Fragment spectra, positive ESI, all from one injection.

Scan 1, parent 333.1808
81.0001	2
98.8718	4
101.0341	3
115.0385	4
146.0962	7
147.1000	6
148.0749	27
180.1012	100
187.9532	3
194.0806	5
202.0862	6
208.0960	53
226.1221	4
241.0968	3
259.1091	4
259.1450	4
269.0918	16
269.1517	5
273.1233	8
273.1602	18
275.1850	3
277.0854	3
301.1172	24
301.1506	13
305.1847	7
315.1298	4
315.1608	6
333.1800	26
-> Ion formula C18H25N2O4+; adduct and structure open. Retention time: 6.0 min.
Peak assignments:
115.0385 C5H7O3+
146.0962 C10H12N+ (loss of C8H13NO4)
147.1000 C7H15O3+ (loss of C11H10N2O)
148.0749 C9H10NO+ (loss of C9H15NO3)
180.1012 C10H14NO2+ (loss of C8H11NO2)
194.0806 C10H12NO3+ (loss of C8H13NO)
208.0960 C11H14NO3+ (loss of C7H11NO)
305.1847 C17H25N2O3+ (loss of CO)
333.1800 C18H25N2O4+ (precursor)

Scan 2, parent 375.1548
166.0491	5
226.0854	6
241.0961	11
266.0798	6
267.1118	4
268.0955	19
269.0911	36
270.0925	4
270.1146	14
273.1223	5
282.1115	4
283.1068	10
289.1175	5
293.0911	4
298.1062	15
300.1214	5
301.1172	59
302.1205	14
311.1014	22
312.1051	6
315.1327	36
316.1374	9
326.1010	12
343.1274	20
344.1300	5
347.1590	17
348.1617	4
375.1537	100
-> C19H23N2O6+; most likely C19H22N2O6 as [M+H]+. No structure assigned. Retention time: 5.5 min.
Peak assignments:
166.0491 C8H8NO3+
226.0854 C14H12NO2+ (loss of C5H11NO4)
241.0961 C14H13N2O2+ (loss of C5H10O4)
266.0798 C16H12NO3+ (loss of C3H11NO3)
267.1118 C16H15N2O2+ (loss of C3H8O4)
268.0955 C16H14NO3+ (loss of C3H9NO3)
269.0911 C15H13N2O3+ (loss of C4H10O3)
273.1223 C15H17N2O3+ (loss of C4H6O3)
282.1115 C17H16NO3+ (loss of C2H7NO3)
283.1068 C16H15N2O3+ (loss of C3H8O3)
289.1175 C15H17N2O4+ (loss of C4H6O2)
293.0911 C17H13N2O3+ (loss of C2H10O3)
298.1062 C17H16NO4+ (loss of C2H7NO2)
300.1214 C17H18NO4+ (loss of C2H5NO2)
301.1172 C16H17N2O4+ (loss of C3H6O2)
311.1014 C17H15N2O4+ (loss of C2H8O2)
315.1327 C17H19N2O4+ (loss of C2H4O2)
326.1010 C18H16NO5+ (loss of CH7NO)
343.1274 C18H19N2O5+ (loss of CH4O)
347.1590 C18H23N2O5+ (loss of CO)
375.1537 C19H23N2O6+ (precursor)

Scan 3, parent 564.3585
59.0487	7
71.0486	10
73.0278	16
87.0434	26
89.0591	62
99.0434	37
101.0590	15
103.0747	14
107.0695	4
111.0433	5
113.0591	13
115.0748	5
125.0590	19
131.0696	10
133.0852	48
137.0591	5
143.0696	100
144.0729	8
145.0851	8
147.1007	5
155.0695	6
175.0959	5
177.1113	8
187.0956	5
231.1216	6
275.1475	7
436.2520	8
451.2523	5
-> C24H54NO13+; most likely C24H50O13 as [M+NH4]+. No structure assigned. Class: Organooxygen compounds. Retention time: 5.4 min.
Possible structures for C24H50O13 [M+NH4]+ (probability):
dodecaethylene glycol, OCCOCCOCCOCCOCCOCCOCCOCCOCCOCCOCCOCCO 0.20
something else 0.80
Peak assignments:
59.0487 C3H7O+
71.0486 C4H7O+
73.0278 C3H5O2+
87.0434 C4H7O2+
89.0591 C4H9O2+
99.0434 C5H7O2+
101.0590 C5H9O2+
103.0747 C5H11O2+
107.0695 C4H11O3+
111.0433 C6H7O2+
113.0591 C6H9O2+
115.0748 C6H11O2+
125.0590 C7H9O2+
131.0696 C6H11O3+
133.0852 C6H13O3+
137.0591 C8H9O2+
143.0696 C7H11O3+
145.0851 C7H13O3+
147.1007 C7H15O3+
155.0695 C8H11O3+
175.0959 C8H15O4+
177.1113 C8H17O4+
187.0956 C9H15O4+
231.1216 C11H19O5+
275.1475 C13H23O6+
451.2523 C21H39O10+ (loss of C3H15NO3)

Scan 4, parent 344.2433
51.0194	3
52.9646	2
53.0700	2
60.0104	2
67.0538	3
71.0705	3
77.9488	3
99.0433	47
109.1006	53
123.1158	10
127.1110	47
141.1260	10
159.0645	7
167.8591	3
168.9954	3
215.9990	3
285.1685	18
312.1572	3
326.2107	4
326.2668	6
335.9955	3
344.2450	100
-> Ion formula C18H34NO5+; adduct and structure open. Retention time: 6.0 min.
Peak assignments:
67.0538 C5H7+
99.0433 C5H7O2+
109.1006 C8H13+
123.1158 C9H15+
127.1110 C8H15O+
141.1260 C9H17O+
159.0645 C7H11O4+ (loss of C11H23NO)
285.1685 C15H25O5+ (loss of C3H9N)
344.2450 C18H34NO5+ (precursor)

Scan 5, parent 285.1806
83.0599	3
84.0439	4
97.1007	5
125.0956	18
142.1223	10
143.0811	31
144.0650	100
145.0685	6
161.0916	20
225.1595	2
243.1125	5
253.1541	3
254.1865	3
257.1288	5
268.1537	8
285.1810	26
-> C14H25N2O4+; most likely C14H24N2O4 as [M+H]+. No structure assigned. Class: Carboxylic acids and derivatives. Retention time: 5.4 min.
Possible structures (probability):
CCCCCC=CC(=O)NC(CCC(N)=O)C(=O)OC as [M+H]+ (in silico) 0.15
CCCCCC(O)CC(=O)NC(CCC(N)=O)C(=O)OC as [M+H-H2O]+ (in silico) 0.05
something else 0.80
Peak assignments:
84.0439 C4H6NO+
97.1007 C7H13+ (loss of C7H12N2O4)
125.0956 C8H13O+ (loss of C6H12N2O3)
142.1223 C8H16NO+ (loss of C6H9NO3)
143.0811 C6H11N2O2+ (loss of C8H14O2)
144.0650 C6H10NO3+ (loss of C8H15NO)
161.0916 C6H13N2O3+ (loss of C8H12O)
268.1537 C14H22NO4+ (loss of NH3)
285.1810 C14H25N2O4+ (precursor)

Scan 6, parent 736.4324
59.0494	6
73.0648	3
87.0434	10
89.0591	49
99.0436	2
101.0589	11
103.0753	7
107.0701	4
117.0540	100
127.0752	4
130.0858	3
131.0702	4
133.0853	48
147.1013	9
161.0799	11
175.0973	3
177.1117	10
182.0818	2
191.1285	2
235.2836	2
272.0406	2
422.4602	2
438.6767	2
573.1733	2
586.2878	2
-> C32H66NO17+; most likely C32H62O17 as [M+NH4]+. No structure assigned. Class: Carboxylic acids and derivatives. Retention time: 5.6 min.
Possible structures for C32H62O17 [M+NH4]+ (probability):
CCOC(=O)CCOCCOCCOCCOCCOCCOCCOCCOCCOCCOCCOCCOCCOCC(=O)OC 0.37
COC(=O)CCOCCOCCOCCOCCOCCOCCOCCOCCOCCOCCOCCOCCOCCC(=O)OC 0.19
CCOC(=O)CCOCCOCCOCCOCCOCCOCCOCCOCCOCCOCCOCCOCCOCCC(=O)O 0.04
something else 0.40
Peak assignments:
59.0494 C3H7O+
87.0434 C4H7O2+
89.0591 C4H9O2+
101.0589 C5H9O2+
103.0753 C5H11O2+
117.0540 C5H9O3+
133.0853 C6H13O3+
147.1013 C7H15O3+
161.0799 C7H13O4+
177.1117 C8H17O4+

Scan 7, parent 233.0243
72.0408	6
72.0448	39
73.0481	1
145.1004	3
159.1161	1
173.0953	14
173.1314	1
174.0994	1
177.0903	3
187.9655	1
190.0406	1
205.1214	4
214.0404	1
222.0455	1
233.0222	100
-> [M+H]+ of C9H10Cl2N2O: Diuron, CN(C)C(=O)Nc1ccc(Cl)c(Cl)c1, or an isomer much like it. Retention time: 7.0 min.
Peak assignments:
72.0448 C3H6NO+ (loss of C6H5Cl2N)
233.0222 C9H11Cl2N2O+ (precursor)

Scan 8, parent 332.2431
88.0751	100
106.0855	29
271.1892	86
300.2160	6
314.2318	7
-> C17H34NO5+; most likely C17H33NO5 as [M+H]+. No structure assigned. Retention time: 6.8 min.
Possible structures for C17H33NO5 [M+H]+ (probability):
O=C(O)CCCCCCCCCCCC(=O)OCCNCCO (in silico) 0.21
something else 0.79
Peak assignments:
88.0751 C4H10NO+
106.0855 C4H12NO2+
271.1892 C15H27O4+ (loss of C2H7NO)
300.2160 C16H30NO4+ (loss of CH4O)
314.2318 C17H32NO4+ (loss of H2O)

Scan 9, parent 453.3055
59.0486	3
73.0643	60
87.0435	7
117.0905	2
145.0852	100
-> Tentative composition C22H45O9+. Another ion of the same compound would help confirm this. Retention time: 7.8 min.
Peak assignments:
73.0643 C4H9O+
87.0435 C4H7O2+
145.0852 C7H13O3+

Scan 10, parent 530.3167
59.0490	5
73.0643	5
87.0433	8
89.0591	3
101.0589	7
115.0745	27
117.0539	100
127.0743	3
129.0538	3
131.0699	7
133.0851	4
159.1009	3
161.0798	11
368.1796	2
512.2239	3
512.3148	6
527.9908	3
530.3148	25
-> C23H48NO12+; most likely C23H44O12 as [M+NH4]+. No structure assigned. Retention time: 6.3 min.
Possible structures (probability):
C=COCCOCCOCCOCCOCCOCCOCCOCCOCCOCC(=O)OC as [M+NH4]+ 0.39
COC(=O)COCCOCCOCCOCCOCCOCCOCCOCCOCCOCCN as [M+H]+ 0.03
COC(=O)COCCOCCOCCOCCOCCOCCOCCOCC(=O)OC(C)(C)C as [M+NH4]+ 0.03
something else 0.55
Peak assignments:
59.0490 C3H7O+
73.0643 C4H9O+
87.0433 C4H7O2+
101.0589 C5H9O2+
115.0745 C6H11O2+
117.0539 C5H9O3+
131.0699 C6H11O3+
161.0798 C7H13O4+
530.3148 C23H48NO12+ (precursor)

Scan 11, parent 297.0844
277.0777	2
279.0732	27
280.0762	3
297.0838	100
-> Best structure, with high confidence: Flunixin, Cc1c(Nc2ncccc2C(=O)O)cccc1C(F)(F)F (C14H11F3N2O2, [M+H]+). Retention time: 7.2 min.
Possible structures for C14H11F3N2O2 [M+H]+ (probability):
Flunixin, Cc1c(Nc2ncccc2C(=O)O)cccc1C(F)(F)F 0.96
something else 0.04
Peak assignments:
277.0777 C14H11F2N2O2+ (loss of HF)
279.0732 C14H10F3N2O+ (loss of H2O)
297.0838 C14H12F3N2O2+ (precursor)

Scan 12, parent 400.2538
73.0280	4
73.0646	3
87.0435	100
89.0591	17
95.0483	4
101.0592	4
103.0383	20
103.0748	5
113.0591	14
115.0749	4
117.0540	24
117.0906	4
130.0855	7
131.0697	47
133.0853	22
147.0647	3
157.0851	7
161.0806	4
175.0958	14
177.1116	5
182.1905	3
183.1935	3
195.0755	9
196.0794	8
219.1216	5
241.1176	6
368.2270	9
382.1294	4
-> C17H38NO9+; most likely C17H34O9 as [M+NH4]+. No structure assigned. Retention time: 4.2 min.
Possible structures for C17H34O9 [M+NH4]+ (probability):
COCCOCCOCCOCCOCCOCCOCCC(=O)OC 0.30
something else 0.70
Peak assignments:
87.0435 C4H7O2+
89.0591 C4H9O2+
103.0383 C4H7O3+
103.0748 C5H11O2+
113.0591 C6H9O2+
115.0749 C6H11O2+
117.0540 C5H9O3+
131.0697 C6H11O3+
133.0853 C6H13O3+
157.0851 C8H13O3+
161.0806 C7H13O4+
175.0958 C8H15O4+
177.1116 C8H17O4+
219.1216 C10H19O5+ (loss of C7H19NO4)

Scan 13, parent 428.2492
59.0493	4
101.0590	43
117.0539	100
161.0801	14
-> C18H38NO10+; most likely C18H34O10 as [M+NH4]+. No structure assigned. Retention time: 5.4 min.
Possible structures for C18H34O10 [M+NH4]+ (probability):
COC(=O)COCCOCCOCCOCCOCCOCCOCC(C)=O (in silico) 0.07
CCOC(=O)CCOCCOCCOCCOCCOCCOCC(=O)OC 0.06
something else 0.87
Peak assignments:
101.0590 C5H9O2+
117.0539 C5H9O3+
161.0801 C7H13O4+

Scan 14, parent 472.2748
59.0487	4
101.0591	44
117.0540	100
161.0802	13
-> C20H42NO11+; most likely C20H38O11 as [M+NH4]+. No structure assigned. Retention time: 5.5 min.
Possible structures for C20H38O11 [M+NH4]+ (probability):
CCOC(=O)CCOCCOCCOCCOCCOCCOCCOCC(=O)OC 0.09
COC(=O)COCCOCCOCCOCCOCCOCCOCCOCC(C)=O (in silico) 0.05
COC(=O)CCCOCCOCCOCCOCCOCCOCCOCC(=O)OC (in silico) 0.03
something else 0.83
Peak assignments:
59.0487 C3H7O+
101.0591 C5H9O2+
117.0540 C5H9O3+
161.0802 C7H13O4+

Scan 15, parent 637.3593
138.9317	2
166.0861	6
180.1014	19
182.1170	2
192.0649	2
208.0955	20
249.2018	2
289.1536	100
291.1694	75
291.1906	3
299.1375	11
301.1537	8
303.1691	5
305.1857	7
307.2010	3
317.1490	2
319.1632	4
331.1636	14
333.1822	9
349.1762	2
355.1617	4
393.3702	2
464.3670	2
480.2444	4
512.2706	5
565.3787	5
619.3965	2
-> C35H49N4O7+; most likely C35H48N4O7 as [M+H]+. No structure assigned. Class: Tetrapyrroles and derivatives. Retention time: 8.2 min.
Peak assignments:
166.0861 C9H12NO2+
180.1014 C10H14NO2+
208.0955 C11H14NO3+
289.1536 C16H21N2O3+
291.1694 C16H23N2O3+
299.1375 C17H19N2O3+
301.1537 C17H21N2O3+
303.1691 C17H23N2O3+
319.1632 C17H23N2O4+
331.1636 C18H23N2O4+

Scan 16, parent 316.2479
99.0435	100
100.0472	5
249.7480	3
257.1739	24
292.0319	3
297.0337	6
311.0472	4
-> Ion formula C17H34NO4+; adduct and structure open. Retention time: 6.9 min.
Peak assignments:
99.0435 C5H7O2+
257.1739 C14H25O4+ (loss of C3H9N)

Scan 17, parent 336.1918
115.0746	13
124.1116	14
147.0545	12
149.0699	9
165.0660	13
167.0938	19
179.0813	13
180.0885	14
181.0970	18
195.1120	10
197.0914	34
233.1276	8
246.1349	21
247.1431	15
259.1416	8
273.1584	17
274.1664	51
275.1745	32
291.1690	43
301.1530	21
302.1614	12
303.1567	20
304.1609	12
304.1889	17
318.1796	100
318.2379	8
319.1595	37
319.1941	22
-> C17H26N3O4+; most likely C17H25N3O4 as [M+H]+. No structure assigned. Retention time: 5.8 min.
Peak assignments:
115.0746 C6H11O2+
124.1116 C8H14N+
147.0545 C8H7N2O+ (loss of C9H19NO3)
149.0699 C8H9N2O+ (loss of C9H17NO3)
167.0938 C9H13NO2+•
179.0813 C9H11N2O2+ (loss of C8H15NO2)
180.0885 C9H12N2O2+•
181.0970 C9H13N2O2+ (loss of C8H13NO2)
195.1120 C10H15N2O2+ (loss of C7H11NO2)
197.0914 C9H13N2O3+ (loss of C8H13NO)
233.1276 C13H17N2O2+ (loss of C4H9NO2)
246.1349 C14H18N2O2+•
247.1431 C14H19N2O2+ (loss of C3H7NO2)
273.1584 C16H21N2O2+ (loss of CH5NO2)
274.1664 C16H22N2O2+•
275.1745 C16H23N2O2+ (loss of CH3NO2)
291.1690 C16H23N2O3+ (loss of CH3NO)
301.1530 C17H21N2O3+ (loss of H2O + NH3)
302.1614 C17H22N2O3+•
303.1567 C16H21N3O3+•
318.1796 C17H24N3O3+ (loss of H2O)

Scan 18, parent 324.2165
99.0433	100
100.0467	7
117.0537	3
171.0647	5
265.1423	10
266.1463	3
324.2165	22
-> Ion formula C18H30NO4+; adduct and structure open. Retention time: 6.2 min.
Peak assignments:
99.0433 C5H7O2+
171.0647 C8H11O4+ (loss of C10H19N)
265.1423 C15H21O4+ (loss of C3H9N)
324.2165 C18H30NO4+ (precursor)

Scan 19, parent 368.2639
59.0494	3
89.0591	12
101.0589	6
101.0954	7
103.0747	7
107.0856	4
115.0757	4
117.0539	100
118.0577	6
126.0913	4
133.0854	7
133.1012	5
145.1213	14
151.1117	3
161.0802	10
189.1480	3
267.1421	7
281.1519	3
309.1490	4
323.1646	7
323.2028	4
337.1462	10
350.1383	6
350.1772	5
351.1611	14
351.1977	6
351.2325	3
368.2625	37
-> C17H38NO7+; most likely C17H34O7 as [M+NH4]+. No structure assigned. Retention time: 6.5 min.
Possible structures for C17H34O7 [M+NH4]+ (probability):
CCCCOCCOCCOCCOCCOCCC(=O)OCC 0.32
CCCCCCOCCOCCOCCOCCOCC(=O)OC 0.20
something else 0.48
Peak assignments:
89.0591 C4H9O2+
101.0589 C5H9O2+
101.0954 C6H13O+
103.0747 C5H11O2+
107.0856 C8H11+
117.0539 C5H9O3+
133.0854 C6H13O3+
133.1012 C10H13+
145.1213 C8H17O2+
161.0802 C7H13O4+
267.1421 C11H23O7+ (loss of C6H15N)
368.2625 C17H38NO7+ (precursor)

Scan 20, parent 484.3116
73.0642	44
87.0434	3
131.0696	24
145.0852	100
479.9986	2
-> C22H46NO10+; most likely C22H42O10 as [M+NH4]+. No structure assigned. Retention time: 8.4 min.
Peak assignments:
73.0642 C4H9O+
131.0696 C6H11O3+
145.0852 C7H13O3+

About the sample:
Source given for the study: environmental samples
Acquired on: LTQ Orbitrap Elite
Material: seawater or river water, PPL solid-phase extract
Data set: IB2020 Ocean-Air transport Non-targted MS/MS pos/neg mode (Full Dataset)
